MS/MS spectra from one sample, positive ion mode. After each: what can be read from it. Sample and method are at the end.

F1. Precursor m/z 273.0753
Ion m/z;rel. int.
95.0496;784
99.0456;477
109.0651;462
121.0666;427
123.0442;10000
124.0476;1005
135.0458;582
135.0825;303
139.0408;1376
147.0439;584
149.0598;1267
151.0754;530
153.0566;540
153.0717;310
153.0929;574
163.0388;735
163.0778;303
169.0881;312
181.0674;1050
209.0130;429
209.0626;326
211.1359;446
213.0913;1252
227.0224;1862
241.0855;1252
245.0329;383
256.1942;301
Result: Composition C15H13O5+; not identified further. (p = 0.97). Observed at 1.7 min.
Assigned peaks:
m/z 95.0496 C6H7O+
m/z 109.0651 C7H9O+
m/z 123.0442 C7H7O2+
m/z 147.0439 C9H7O2+
m/z 149.0598 C9H9O2+
m/z 163.0388 C9H7O3+

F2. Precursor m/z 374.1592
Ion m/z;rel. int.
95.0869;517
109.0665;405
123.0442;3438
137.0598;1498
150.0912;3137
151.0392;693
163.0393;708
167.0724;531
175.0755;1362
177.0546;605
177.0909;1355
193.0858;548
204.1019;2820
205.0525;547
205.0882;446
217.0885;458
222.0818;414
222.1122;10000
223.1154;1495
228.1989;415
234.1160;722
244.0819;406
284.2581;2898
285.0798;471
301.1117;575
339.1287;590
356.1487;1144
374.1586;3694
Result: Ion C20H24NO6+, likely [M+H]+ of C20H23NO6; structure open. (p = 0.92). Observed at 2.1 min.
Assigned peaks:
m/z 123.0442 C7H7O2+
m/z 137.0598 C8H9O2+
m/z 150.0912 C9H12NO+
m/z 151.0392 C8H7O3+
m/z 163.0393 C9H7O3+
m/z 175.0755 C11H11O2+
m/z 177.0546 C10H9O3+
m/z 177.0909 C11H13O2+
m/z 193.0858 C11H13O3+
m/z 204.1019 C12H14NO2+
m/z 222.1122 C12H16NO3+
m/z 244.0819 C10H14NO6+
m/z 356.1487 C20H22NO5+ (H2O lost)
m/z 374.1586 C20H24NO6+ precursor

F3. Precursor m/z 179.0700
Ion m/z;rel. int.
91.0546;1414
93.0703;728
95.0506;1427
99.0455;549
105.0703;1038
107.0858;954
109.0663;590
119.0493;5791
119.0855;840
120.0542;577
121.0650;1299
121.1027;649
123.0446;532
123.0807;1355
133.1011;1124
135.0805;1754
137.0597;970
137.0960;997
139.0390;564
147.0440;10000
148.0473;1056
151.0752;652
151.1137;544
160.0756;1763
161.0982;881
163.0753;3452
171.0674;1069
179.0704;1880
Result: Composition C10H11O3+; not identified further. (p = 1.00). Observed at 1.7 min.
Assigned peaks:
m/z 91.0546 C7H7+ (C3H4O3 lost)
m/z 93.0703 C7H9+ (C3H2O3 lost)
m/z 105.0703 C8H9+ (C2H2O3 lost)
m/z 107.0858 C8H11+ (C2O3 lost)
m/z 119.0493 C8H7O+ (C2H4O2 lost)
m/z 121.0650 C8H9O+ (C2H2O2 lost)
m/z 123.0446 C7H7O2+ (C3H4O lost)
m/z 137.0597 C8H9O2+ (C2H2O lost)
m/z 139.0390 C7H7O3+ (C3H4 lost)
m/z 147.0440 C9H7O2+ (CH4O lost)
m/z 151.0752 C9H11O2+ (CO lost)
m/z 179.0704 C10H11O3+ precursor

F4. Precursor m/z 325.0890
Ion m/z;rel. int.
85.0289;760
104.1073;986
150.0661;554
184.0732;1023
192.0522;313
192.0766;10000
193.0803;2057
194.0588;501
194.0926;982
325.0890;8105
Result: Composition C13H18NaO8+; not identified further. Likely class: Organooxygen compounds. Another ion of the same compound would help confirm this. (p = 0.98). Observed at 0.5 min.
Assigned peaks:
m/z 85.0289 C4H5O2+
m/z 184.0732 C9H12O4+•
m/z 325.0890 C13H18NaO8+ precursor

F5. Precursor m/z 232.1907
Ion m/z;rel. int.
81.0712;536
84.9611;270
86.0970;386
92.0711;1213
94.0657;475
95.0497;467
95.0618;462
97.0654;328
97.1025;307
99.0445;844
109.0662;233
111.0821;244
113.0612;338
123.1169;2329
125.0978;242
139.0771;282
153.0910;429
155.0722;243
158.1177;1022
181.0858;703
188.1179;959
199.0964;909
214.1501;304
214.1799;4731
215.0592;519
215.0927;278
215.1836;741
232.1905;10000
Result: Composition C12H26NO3+; not identified further. (p = 0.94). Observed at 0.7 min.
Assigned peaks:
m/z 86.0970 C5H12N+
m/z 92.0711 C3H10NO2+
m/z 94.0657 C6H8N+
m/z 95.0497 C6H7O+
m/z 97.0654 C6H9O+
m/z 99.0445 C5H7O2+
m/z 123.1169 C9H15+
m/z 158.1177 C8H16NO2+ (C4H10O lost)
m/z 214.1799 C12H24NO2+ (H2O lost)
m/z 232.1905 C12H26NO3+ precursor

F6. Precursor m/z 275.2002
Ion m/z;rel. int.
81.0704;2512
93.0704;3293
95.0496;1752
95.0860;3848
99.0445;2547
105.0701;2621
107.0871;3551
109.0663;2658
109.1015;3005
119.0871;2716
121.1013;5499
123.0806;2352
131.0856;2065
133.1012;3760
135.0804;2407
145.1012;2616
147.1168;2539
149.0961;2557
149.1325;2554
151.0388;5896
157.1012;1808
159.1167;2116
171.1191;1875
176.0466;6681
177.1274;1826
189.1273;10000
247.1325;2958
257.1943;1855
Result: Composition C18H27O2+; not identified further. (p = 1.00). Observed at 3.3 min.
Assigned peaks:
m/z 81.0704 C6H9+
m/z 93.0704 C7H9+
m/z 95.0496 C6H7O+
m/z 95.0860 C7H11+
m/z 99.0445 C5H7O2+
m/z 105.0701 C8H9+
m/z 109.1015 C8H13+
m/z 131.0856 C10H11+
m/z 145.1012 C11H13+
m/z 147.1168 C11H15+
m/z 149.1325 C11H17+
m/z 157.1012 C12H13+
m/z 159.1167 C12H15+
m/z 177.1274 C12H17O+ (C6H10O lost)
m/z 189.1273 C13H17O+ (C5H10O lost)

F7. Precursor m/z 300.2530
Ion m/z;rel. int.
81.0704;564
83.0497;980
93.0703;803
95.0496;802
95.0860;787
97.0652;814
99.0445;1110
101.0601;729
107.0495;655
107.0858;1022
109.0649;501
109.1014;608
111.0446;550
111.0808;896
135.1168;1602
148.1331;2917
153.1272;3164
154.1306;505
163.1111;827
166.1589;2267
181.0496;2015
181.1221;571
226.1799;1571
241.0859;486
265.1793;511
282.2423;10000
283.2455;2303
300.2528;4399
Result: Composition C17H34NO3+; not identified further. (p = 0.96). Observed at 2.9 min.
Assigned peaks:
m/z 81.0704 C6H9+
m/z 83.0497 C5H7O+
m/z 93.0703 C7H9+
m/z 95.0496 C6H7O+
m/z 95.0860 C7H11+
m/z 97.0652 C6H9O+
m/z 99.0445 C5H7O2+
m/z 101.0601 C5H9O2+
m/z 107.0495 C7H7O+
m/z 107.0858 C8H11+
m/z 109.0649 C7H9O+
m/z 109.1014 C8H13+
m/z 111.0446 C6H7O2+
m/z 111.0808 C7H11O+
m/z 135.1168 C10H15+
m/z 148.1331 C7H18NO2+
m/z 153.1272 C10H17O+
m/z 163.1111 C11H15O+
m/z 166.1589 C11H20N+
m/z 226.1799 C13H24NO2+ (C4H10O lost)
m/z 282.2423 C17H32NO2+ (H2O lost)
m/z 300.2528 C17H34NO3+ precursor

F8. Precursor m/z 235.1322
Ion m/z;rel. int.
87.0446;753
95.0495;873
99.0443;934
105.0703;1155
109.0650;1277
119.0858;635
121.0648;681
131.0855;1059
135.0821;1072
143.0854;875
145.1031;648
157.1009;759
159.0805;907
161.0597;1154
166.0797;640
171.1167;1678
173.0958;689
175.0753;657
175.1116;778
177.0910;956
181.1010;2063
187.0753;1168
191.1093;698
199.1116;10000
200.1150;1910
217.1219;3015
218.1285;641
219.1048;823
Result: Composition C14H19O3+; not identified further. (p = 1.00). Observed at 2.1 min.
Assigned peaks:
m/z 87.0446 C4H7O2+
m/z 95.0495 C6H7O+
m/z 99.0443 C5H7O2+
m/z 105.0703 C8H9+
m/z 109.0650 C7H9O+
m/z 119.0858 C9H11+
m/z 121.0648 C8H9O+
m/z 131.0855 C10H11+
m/z 143.0854 C11H11+ (C3H8O3 lost)
m/z 157.1009 C12H13+ (C2H6O3 lost)
m/z 159.0805 C11H11O+ (C3H8O2 lost)
m/z 161.0597 C10H9O2+ (C4H10O lost)
m/z 171.1167 C13H15+ (CH2O2 + H2O lost)
m/z 173.0958 C12H13O+ (C2H6O2 lost)
m/z 175.0753 C11H11O2+ (C3H8O lost)
m/z 175.1116 C12H15O+ (C2H4O2 lost)
m/z 177.0910 C11H13O2+ (C3H6O lost)
m/z 181.1010 C14H13+ (3 H2O lost)
m/z 187.0753 C12H11O2+ (C2H8O lost)
m/z 199.1116 C14H15O+ (2 H2O lost)
m/z 217.1219 C14H17O2+ (H2O lost)

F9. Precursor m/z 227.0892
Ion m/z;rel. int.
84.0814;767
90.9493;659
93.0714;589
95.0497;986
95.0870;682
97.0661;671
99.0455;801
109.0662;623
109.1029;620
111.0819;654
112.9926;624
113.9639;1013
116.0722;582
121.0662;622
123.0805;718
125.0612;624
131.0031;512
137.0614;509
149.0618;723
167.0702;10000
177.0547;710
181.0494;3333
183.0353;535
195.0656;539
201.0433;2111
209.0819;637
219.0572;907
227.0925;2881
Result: Composition C9H16NaO5+; not identified further. Another ion of the same compound would help confirm this. (p = 0.96). Observed at 0.6 min.
Assigned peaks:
m/z 95.0497 C6H7O+
m/z 167.0702 C9H11O3+ (H5NaO2 lost)

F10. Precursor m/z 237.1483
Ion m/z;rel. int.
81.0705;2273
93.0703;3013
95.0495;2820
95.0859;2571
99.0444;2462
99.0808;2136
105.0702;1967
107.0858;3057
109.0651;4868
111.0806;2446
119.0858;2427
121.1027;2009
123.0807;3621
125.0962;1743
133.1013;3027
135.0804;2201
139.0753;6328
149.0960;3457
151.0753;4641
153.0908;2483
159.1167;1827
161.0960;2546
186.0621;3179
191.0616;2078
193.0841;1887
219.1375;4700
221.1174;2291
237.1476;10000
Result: Composition C14H21O3+; not identified further. (p = 1.00). Observed at 3.1 min.
Assigned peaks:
m/z 81.0705 C6H9+
m/z 93.0703 C7H9+
m/z 95.0495 C6H7O+
m/z 95.0859 C7H11+
m/z 99.0444 C5H7O2+
m/z 99.0808 C6H11O+
m/z 105.0702 C8H9+
m/z 107.0858 C8H11+
m/z 109.0651 C7H9O+
m/z 111.0806 C7H11O+
m/z 119.0858 C9H11+
m/z 139.0753 C8H11O2+ (C6H10O lost)
m/z 151.0753 C9H11O2+ (C5H10O lost)
m/z 153.0908 C9H13O2+ (C5H8O lost)
m/z 159.1167 C12H15+ (C2H6O3 lost)
m/z 161.0960 C11H13O+ (C3H8O2 lost)
m/z 219.1375 C14H19O2+ (H2O lost)
m/z 221.1174 C13H17O3+ (CH4 lost)
m/z 237.1476 C14H21O3+ precursor

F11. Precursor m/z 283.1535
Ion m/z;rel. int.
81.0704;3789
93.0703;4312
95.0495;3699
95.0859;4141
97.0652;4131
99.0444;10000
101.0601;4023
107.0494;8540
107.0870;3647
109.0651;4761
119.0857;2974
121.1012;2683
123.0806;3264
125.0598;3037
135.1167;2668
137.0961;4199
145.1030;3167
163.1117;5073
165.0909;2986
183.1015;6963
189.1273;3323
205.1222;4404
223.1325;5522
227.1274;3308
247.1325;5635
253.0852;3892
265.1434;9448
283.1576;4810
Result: Composition C15H23O5+; not identified further. (p = 1.00). Observed at 3.1 min.
Assigned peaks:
m/z 81.0704 C6H9+
m/z 93.0703 C7H9+
m/z 95.0495 C6H7O+
m/z 95.0859 C7H11+
m/z 97.0652 C6H9O+
m/z 99.0444 C5H7O2+
m/z 101.0601 C5H9O2+
m/z 107.0494 C7H7O+
m/z 109.0651 C7H9O+
m/z 119.0857 C9H11+
m/z 125.0598 C7H9O2+
m/z 135.1167 C10H15+
m/z 137.0961 C9H13O+
m/z 163.1117 C11H15O+
m/z 165.0909 C10H13O2+
m/z 183.1015 C10H15O3+
m/z 189.1273 C13H17O+ (C2H6O4 lost)
m/z 205.1222 C13H17O2+ (C2H6O3 lost)
m/z 223.1325 C13H19O3+ (C2H4O2 lost)
m/z 227.1274 C12H19O4+ (C3H4O lost)
m/z 247.1325 C15H19O3+ (2 H2O lost)
m/z 265.1434 C15H21O4+ (H2O lost)
m/z 283.1576 C15H23O5+ precursor

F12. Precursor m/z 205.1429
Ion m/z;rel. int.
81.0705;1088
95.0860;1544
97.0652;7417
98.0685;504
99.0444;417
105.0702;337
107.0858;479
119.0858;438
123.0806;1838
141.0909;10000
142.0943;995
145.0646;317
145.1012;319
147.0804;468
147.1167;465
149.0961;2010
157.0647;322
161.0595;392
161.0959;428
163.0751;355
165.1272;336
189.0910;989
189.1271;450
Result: Ion C10H21O4+, likely [M+H]+ of C10H20O4; structure open. (p = 0.96). Observed at 2.4 min.
Assigned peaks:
m/z 81.0705 C6H9+
m/z 95.0860 C7H11+
m/z 97.0652 C6H9O+
m/z 99.0444 C5H7O2+
m/z 107.0858 C8H11+ (C2H10O4 lost)
m/z 119.0858 C9H11+ (CH10O4 lost)
m/z 141.0909 C8H13O2+ (C2H8O2 lost)

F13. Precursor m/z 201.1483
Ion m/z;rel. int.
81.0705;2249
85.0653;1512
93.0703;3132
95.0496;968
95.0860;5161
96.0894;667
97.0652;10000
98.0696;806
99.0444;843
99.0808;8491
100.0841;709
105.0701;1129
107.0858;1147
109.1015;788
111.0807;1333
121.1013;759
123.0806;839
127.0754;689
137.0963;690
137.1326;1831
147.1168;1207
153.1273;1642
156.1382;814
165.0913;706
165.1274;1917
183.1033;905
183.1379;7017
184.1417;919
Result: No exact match. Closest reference: 3-hydroxylauric acid, CCCCCCCCCC(O)CC(=O)O ([M+H-H2O]+ 199.1693), shifted by +1.9793 (+O -CH2). (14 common, 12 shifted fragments) That gives C11H21O3+. The link is tentative. Observed at 1.9 min.
Assigned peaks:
m/z 81.0705 C6H9+
m/z 85.0653 C5H9O+
m/z 93.0703 C7H9+
m/z 95.0496 C6H7O+
m/z 95.0860 C7H11+
m/z 97.0652 C6H9O+
m/z 99.0444 C5H7O2+
m/z 99.0808 C6H11O+
m/z 107.0858 C8H11+ (C3H10O3 lost)
m/z 109.1015 C8H13+ (C3H8O3 lost)
m/z 111.0807 C7H11O+ (C4H10O2 lost)
m/z 127.0754 C7H11O2+ (C4H10O lost)
m/z 137.0963 C9H13O+ (C2H8O2 lost)
m/z 137.1326 C10H17+ (CH2O2 + H2O lost)
m/z 165.1274 C11H17O+ (2 H2O lost)
m/z 183.1379 C11H19O2+ (H2O lost)

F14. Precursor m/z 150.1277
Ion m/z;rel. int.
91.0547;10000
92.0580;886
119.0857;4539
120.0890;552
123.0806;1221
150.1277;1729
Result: Composition C10H16N+; not identified further. (p = 1.00). Observed at 1.6 min.
Assigned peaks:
m/z 91.0547 C7H7+ (C3H9N lost)
m/z 119.0857 C9H11+ (CH5N lost)
m/z 150.1277 C10H16N+ precursor

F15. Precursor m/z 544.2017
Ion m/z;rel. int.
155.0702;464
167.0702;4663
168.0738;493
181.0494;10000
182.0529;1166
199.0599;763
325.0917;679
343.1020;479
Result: Ion C24H34NO13+, likely [M+NH4]+ of C24H30O13; structure open. (p = 1.00). Observed at 2.4 min.
Structure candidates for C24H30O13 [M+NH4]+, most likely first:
COc1cc(C(=O)OCC2OC(Oc3c(OC)cc(CO)cc3OC)C(O)C(O)C2O)cc(OC)c1O (in silico), p=0.18
COc1cc(COC2OC(COC(=O)c3cc(OC)c(O)c(OC)c3)C(O)C(O)C2O)cc(OC)c1O (in silico), p=0.03
other, p=0.79
Assigned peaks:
m/z 155.0702 C8H11O3+
m/z 167.0702 C9H11O3+
m/z 181.0494 C9H9O4+
m/z 199.0599 C9H11O5+
m/z 325.0917 C15H17O8+
m/z 343.1020 C15H19O9+

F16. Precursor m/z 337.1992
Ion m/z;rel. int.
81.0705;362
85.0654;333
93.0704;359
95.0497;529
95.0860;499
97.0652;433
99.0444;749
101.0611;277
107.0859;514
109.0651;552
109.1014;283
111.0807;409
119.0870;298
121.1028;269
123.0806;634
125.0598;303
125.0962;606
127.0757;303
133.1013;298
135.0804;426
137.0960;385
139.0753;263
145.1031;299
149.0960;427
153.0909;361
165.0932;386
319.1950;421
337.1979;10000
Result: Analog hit: FA 18:3;O2 | [M+H-H2O]+ | delta +43.9898 | +CO2. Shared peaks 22, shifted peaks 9. Ion formula C19H29O5+. The link is tentative. Observed at 3.2 min.
Assigned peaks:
m/z 81.0705 C6H9+
m/z 85.0654 C5H9O+
m/z 93.0704 C7H9+
m/z 95.0497 C6H7O+
m/z 95.0860 C7H11+
m/z 97.0652 C6H9O+
m/z 99.0444 C5H7O2+
m/z 107.0859 C8H11+
m/z 109.0651 C7H9O+
m/z 109.1014 C8H13+
m/z 111.0807 C7H11O+
m/z 125.0598 C7H9O2+
m/z 127.0757 C7H11O2+
m/z 137.0960 C9H13O+
m/z 139.0753 C8H11O2+
m/z 153.0909 C9H13O2+
m/z 337.1979 C19H29O5+ precursor

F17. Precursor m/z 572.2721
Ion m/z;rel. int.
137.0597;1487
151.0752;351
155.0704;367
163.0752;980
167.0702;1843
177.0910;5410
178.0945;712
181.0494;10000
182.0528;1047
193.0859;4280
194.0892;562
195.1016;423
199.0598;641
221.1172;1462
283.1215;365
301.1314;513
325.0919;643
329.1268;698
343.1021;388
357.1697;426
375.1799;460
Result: Ion C27H42NO12+, likely [M+NH4]+ of C27H38O12; structure open. (p = 0.98). Observed at 2.6 min.
Assigned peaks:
m/z 137.0597 C8H9O2+
m/z 163.0752 C10H11O2+
m/z 167.0702 C9H11O3+
m/z 177.0910 C11H13O2+
m/z 181.0494 C9H9O4+
m/z 193.0859 C11H13O3+
m/z 195.1016 C11H15O3+
m/z 199.0598 C9H11O5+
m/z 221.1172 C13H17O3+
m/z 325.0919 C15H17O8+
m/z 375.1799 C21H27O6+

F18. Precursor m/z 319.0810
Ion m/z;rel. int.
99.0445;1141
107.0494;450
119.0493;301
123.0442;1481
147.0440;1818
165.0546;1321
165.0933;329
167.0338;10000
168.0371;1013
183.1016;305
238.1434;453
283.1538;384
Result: Ion C16H15O7+, likely [M+H]+ of C16H14O7; structure open. (p = 0.99). Observed at 2.8 min.
Structure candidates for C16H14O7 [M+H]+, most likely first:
O=Cc1c(O)cc(O)c2c1OC(c1ccc(O)c(O)c1)C(O)C2, p=0.09
O=Cc1c(O)cc2c(c1O)CC(O)C(c1ccc(O)c(O)c1)O2, p=0.08
other, p=0.83
Assigned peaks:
m/z 99.0445 C5H7O2+
m/z 107.0494 C7H7O+
m/z 123.0442 C7H7O2+
m/z 147.0440 C9H7O2+
m/z 165.0546 C9H9O3+
m/z 167.0338 C8H7O4+

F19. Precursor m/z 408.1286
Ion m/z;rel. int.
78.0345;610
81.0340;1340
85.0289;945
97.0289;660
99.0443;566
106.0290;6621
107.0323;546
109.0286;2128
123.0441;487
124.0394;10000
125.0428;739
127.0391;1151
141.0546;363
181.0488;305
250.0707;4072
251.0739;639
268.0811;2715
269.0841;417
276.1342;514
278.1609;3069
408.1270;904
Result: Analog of Poliothrysoside (O=C(OCC1OC(Oc2ccc(O)cc2CO)C(O)C(O)C1O)c1ccccc1); mass difference +0.9952, +N -CH. (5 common, 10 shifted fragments) Likely C19H21NO9, observed as [M+H]+. The scaffold is a hypothesis. Observed at 2.1 min.
Assigned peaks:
m/z 78.0345 C5H4N+
m/z 81.0340 C5H5O+
m/z 85.0289 C4H5O2+
m/z 97.0289 C5H5O2+
m/z 106.0290 C6H4NO+
m/z 109.0286 C6H5O2+
m/z 123.0441 C7H7O2+
m/z 124.0394 C6H6NO2+
m/z 127.0391 C6H7O3+
m/z 141.0546 C7H9O3+
m/z 250.0707 C12H12NO5+
m/z 268.0811 C12H14NO6+
m/z 408.1270 C19H22NO9+ precursor

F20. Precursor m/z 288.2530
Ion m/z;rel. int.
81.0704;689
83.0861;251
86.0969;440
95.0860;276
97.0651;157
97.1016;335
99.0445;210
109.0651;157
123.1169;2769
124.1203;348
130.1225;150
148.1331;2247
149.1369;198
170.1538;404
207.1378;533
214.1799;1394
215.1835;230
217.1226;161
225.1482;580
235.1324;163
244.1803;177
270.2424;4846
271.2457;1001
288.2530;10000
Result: Composition C16H34NO3+; not identified further. (p = 0.99). Observed at 2.8 min.
Assigned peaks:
m/z 81.0704 C6H9+
m/z 83.0861 C6H11+
m/z 86.0969 C5H12N+
m/z 95.0860 C7H11+
m/z 97.1016 C7H13+
m/z 99.0445 C5H7O2+
m/z 123.1169 C9H15+
m/z 148.1331 C7H18NO2+
m/z 170.1538 C10H20NO+
m/z 214.1799 C12H24NO2+ (C4H10O lost)
m/z 270.2424 C16H32NO2+ (H2O lost)
m/z 288.2530 C16H34NO3+ precursor

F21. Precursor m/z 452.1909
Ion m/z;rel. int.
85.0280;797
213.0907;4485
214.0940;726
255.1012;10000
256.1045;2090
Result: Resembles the [M+NH4]+ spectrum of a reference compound (COc1c(CCC(=O)O)cccc1OC1OC(CO)C(O)C(O)C1O, m/z 376.1602); the precursor differs by +C6H4. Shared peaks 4, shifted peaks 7. That gives C22H26O9 ([M+NH4]+). The scaffold is a hypothesis. Observed at 3.0 min.
Assigned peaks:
m/z 85.0280 C4H5O2+
m/z 213.0907 C14H13O2+
m/z 255.1012 C16H15O3+

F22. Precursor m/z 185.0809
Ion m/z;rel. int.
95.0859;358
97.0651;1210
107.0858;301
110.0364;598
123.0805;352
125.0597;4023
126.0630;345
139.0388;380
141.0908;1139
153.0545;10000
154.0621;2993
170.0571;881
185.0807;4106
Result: Tentative: 3,4,5-Trimethoxyphenol (C9H12O4, [M+H]+), Oc1cc(OC)c(OC)c(OC)c1, or a close isomer. Observed at 2.3 min.
Assigned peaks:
m/z 125.0597 C7H9O2+ (C2H4O2 lost)
m/z 139.0388 C7H7O3+ (C2H6O lost)
m/z 153.0545 C8H9O3+ (CH4O lost)
m/z 154.0621 C8H10O3+•
m/z 185.0807 C9H13O4+ precursor

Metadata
Listed for the study as a whole: Homo sapiens, environmental samples
MS platform: Orbitrap (Q-Exactive)
Preparation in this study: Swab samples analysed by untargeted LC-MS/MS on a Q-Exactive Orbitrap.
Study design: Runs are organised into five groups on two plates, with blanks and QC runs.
Sample metadata: material: swab
